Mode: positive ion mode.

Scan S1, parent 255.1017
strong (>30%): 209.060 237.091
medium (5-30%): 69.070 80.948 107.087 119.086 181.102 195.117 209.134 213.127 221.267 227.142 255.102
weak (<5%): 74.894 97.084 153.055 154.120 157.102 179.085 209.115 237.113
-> Likely formula C16H14O3 ([M+H]+, ion C16H15O3+). Confidence 0.98. Eluted at 512 s.
Assigned peaks: 255.102 C16H15O3+ (precursor); 237.091 C16H13O2+; 209.060 C14H9O2+; 181.102 C14H13+; 157.102 C12H13+; 153.055 C8H9O3+; 119.086 C9H11+; 107.087 C8H11+; 69.070 C5H9+

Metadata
Source given for the study: environmental samples
Acquired on: Q Exactive HF
Preparation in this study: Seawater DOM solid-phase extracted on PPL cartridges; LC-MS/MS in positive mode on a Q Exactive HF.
Extract: PPL solid-phase extraction
Setting: incubation experiment E3
Material: seawater dissolved organic matter
Method: LC-MS/MS positive mode, Q Exactive HF
Title: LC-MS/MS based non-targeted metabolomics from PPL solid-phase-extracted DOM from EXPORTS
